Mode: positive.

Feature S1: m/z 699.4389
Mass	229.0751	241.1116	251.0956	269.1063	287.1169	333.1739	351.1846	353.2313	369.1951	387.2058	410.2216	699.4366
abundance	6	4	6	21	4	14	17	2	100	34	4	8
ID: Not annotated. RT 385 s.

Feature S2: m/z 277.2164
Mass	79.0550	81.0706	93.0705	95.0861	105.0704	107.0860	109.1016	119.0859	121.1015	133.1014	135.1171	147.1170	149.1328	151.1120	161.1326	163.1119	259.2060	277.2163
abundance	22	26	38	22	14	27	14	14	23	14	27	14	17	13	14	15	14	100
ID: Main product ions: 135.1171 C10H15+, 121.1015 C9H13+, 107.0860 C8H11+, 95.0861 C7H11+, 93.0705 C7H9+, 81.0706 C6H9+. Ion formula C18H29O2+; adduct and structure open. Estimated probability 1.00. RT 389 s.

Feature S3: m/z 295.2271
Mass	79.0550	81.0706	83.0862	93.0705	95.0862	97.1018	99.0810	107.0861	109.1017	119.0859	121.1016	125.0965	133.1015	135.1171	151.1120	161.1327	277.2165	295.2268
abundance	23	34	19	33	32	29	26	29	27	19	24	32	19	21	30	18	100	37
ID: Ion formula C18H31O3+; adduct and structure open. Estimated probability 1.00. RT 391 s.

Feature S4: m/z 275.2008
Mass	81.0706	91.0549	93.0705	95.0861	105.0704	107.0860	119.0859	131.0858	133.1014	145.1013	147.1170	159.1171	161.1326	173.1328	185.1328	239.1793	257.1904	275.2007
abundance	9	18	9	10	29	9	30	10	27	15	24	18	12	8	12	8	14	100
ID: Peaks explained: 147.1170 C11H15+, 133.1014 C10H13+, 119.0859 C9H11+, 105.0704 C8H9+. Ion formula C18H27O2+; adduct and structure open. Class: Fatty Acyls. Estimated probability 1.00. RT 393 s.

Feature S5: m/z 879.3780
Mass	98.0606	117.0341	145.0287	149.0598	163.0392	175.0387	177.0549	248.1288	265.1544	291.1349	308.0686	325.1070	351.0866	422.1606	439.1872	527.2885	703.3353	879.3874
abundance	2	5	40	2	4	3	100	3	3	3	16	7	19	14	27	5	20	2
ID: Assigned ions: 439.1872 C24H27N2O6+, 177.0549 C10H9O3+, 145.0287 C9H5O2+. C48H55N4O12+; most likely C48H54N4O12 as [M+H]+. No structure assigned. Estimated probability 0.95. RT 395 s.
Possible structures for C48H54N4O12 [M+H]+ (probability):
COc1cc(C=CC(=O)NCCCCNC(=O)C=Cc2cc(OC)c3c(c2)C(C(=O)NCCCCNC(=O)C=Cc2ccc(O)c(OC)c2)C(c2ccc(O)c(OC)c2)O3)ccc1O (in silico) 0.14
none of these 0.86

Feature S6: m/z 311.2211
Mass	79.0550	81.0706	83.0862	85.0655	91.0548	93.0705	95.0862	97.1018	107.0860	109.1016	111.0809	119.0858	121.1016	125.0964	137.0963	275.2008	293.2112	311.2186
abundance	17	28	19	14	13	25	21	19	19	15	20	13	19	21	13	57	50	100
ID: Unassigned. RT 396 s.

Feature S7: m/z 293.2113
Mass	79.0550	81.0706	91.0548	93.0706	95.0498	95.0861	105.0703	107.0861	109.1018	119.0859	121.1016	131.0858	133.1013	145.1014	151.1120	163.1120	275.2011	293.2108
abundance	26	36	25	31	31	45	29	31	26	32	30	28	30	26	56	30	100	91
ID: Ion formula C18H29O3+; adduct and structure open. Class: Fatty Acyls. Estimated probability 1.00. RT 400 s.

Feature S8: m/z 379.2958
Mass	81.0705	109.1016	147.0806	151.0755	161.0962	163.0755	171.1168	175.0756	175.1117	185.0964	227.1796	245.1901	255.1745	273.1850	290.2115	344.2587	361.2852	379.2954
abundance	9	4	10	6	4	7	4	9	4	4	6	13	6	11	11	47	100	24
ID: Main product ions: 361.2852 C22H37N2O2+, 344.2587 C22H34NO2+. C22H39N2O3+; most likely C22H38N2O3 as [M+H]+. No structure assigned. Estimated probability 0.91. RT 400 s.

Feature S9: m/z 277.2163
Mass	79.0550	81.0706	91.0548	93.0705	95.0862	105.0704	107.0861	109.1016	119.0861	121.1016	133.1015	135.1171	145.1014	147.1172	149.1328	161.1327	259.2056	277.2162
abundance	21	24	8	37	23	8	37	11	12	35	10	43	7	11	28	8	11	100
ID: Assigned ions: 135.1171 C10H15+, 121.1016 C9H13+, 107.0861 C8H11+, 93.0705 C7H9+. Ion formula C18H29O2+; adduct and structure open. Estimated probability 1.00. RT 404 s.

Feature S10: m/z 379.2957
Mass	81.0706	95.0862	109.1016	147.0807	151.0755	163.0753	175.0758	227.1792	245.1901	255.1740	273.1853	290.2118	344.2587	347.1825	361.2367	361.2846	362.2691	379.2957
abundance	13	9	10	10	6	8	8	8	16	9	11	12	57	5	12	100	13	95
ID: Main product ions: 362.2691 C22H36NO3+, 361.2846 C22H37N2O2+, 344.2587 C22H34NO2+, 245.1901 C17H25O+. C22H39N2O3+; most likely C22H38N2O3 as [M+H]+. No structure assigned. Estimated probability 0.89. RT 406 s.

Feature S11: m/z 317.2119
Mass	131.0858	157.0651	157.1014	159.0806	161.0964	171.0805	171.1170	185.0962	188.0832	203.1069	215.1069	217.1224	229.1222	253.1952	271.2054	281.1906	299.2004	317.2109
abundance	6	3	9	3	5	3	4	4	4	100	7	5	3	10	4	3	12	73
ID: Ion formula C20H29O3+; adduct and structure open. Estimated probability 1.00. RT 406 s.

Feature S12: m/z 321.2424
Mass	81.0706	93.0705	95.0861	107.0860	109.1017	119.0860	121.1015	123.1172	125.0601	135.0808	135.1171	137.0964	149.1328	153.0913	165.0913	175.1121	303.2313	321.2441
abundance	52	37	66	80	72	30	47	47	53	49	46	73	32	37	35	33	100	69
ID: C20H33O3+; most likely C20H32O3 as [M+H]+. No structure assigned. Estimated probability 0.76. RT 408 s.

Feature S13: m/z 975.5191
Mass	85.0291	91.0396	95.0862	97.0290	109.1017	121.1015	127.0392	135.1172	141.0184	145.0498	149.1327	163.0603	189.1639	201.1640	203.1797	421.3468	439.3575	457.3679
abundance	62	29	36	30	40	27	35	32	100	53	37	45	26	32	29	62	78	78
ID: C48H79O20+; most likely C48H78O20 as [M+H]+. No structure assigned. Estimated probability 0.93. RT 409 s.

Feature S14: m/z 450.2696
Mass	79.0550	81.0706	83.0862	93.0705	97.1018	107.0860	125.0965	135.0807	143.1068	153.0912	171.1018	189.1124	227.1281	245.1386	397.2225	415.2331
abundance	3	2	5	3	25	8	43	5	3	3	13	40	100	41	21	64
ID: Fragment formulas: 415.2331 C21H35O8+, 245.1386 C12H21O5+, 227.1281 C12H19O4+, 189.1124 C9H17O4+, 125.0965 C8H13O+, 97.1018 C7H13+. Ion formula probably C21H40NO9+. RT 411 s.

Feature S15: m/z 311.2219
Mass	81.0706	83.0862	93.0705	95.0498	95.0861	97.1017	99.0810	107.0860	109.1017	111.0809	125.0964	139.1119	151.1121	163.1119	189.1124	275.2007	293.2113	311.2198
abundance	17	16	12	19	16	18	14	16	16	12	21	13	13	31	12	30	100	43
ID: Fragments: 293.2113 C18H29O3+, 163.1119 C11H15O+. Ion formula C18H31O4+; adduct and structure open. Estimated probability 1.00. RT 411 s.

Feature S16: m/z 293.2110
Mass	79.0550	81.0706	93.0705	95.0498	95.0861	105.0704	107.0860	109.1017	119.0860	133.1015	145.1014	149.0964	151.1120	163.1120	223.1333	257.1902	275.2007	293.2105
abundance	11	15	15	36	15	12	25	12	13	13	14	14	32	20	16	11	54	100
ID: Peaks explained: 275.2007 C18H27O2+, 151.1120 C10H15O+, 107.0860 C8H11+, 95.0498 C6H7O+. Ion formula C18H29O3+; adduct and structure open. Class: Fatty Acyls. Estimated probability 1.00. RT 411 s.

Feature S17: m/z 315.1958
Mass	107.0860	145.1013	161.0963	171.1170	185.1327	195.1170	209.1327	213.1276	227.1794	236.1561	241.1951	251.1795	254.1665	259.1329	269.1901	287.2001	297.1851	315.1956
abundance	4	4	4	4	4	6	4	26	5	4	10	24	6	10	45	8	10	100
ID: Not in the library, but it fragments like 7-oxo-13-epi-pimara-8,15-dien-18-oic acid (C=CC1(C)CCC2=C(C1)C(=O)CC1C(C)(C(=O)O)CCCC21C) offset by -2.0157 = -H2. Formula C20H26O3, [M+H]+. Reads as two fewer hydrogens (one more ring or double bond). Treat the relationship as a lead only. RT 413 s.

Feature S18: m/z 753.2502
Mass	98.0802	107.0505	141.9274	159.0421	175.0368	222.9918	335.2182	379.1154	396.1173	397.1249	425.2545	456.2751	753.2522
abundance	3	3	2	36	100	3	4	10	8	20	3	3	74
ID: Unassigned. RT 413 s.

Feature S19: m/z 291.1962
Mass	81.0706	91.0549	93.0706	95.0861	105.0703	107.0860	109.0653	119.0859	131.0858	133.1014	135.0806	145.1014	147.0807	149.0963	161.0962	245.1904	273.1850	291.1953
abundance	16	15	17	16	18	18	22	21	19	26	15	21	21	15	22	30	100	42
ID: Fragment formulas: 273.1850 C18H25O2+, 245.1904 C17H25O+, 161.0962 C11H13O+, 133.1014 C10H13+, 119.0859 C9H11+, 109.0653 C7H9O+. Ion formula C18H27O3+; adduct and structure open. Estimated probability 1.00. RT 414 s.

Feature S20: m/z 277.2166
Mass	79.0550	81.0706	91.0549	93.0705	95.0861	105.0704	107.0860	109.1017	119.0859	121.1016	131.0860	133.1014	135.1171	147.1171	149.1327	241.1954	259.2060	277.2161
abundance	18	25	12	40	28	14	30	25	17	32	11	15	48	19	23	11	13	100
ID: Assigned ions: 135.1171 C10H15+, 93.0705 C7H9+. Ion formula C18H29O2+; adduct and structure open. Estimated probability 1.00. RT 415 s.

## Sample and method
Species: Mus musculus
Acquired on: Q Exactive
Study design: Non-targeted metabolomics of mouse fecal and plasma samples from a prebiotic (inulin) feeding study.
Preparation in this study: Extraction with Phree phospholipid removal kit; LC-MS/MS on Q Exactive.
This injection: treatment: inulin prebiotic; extract: Phree phospholipid removal kit
Project: Plasma and Fecal Samples
Keywords: metabolomics, plasma
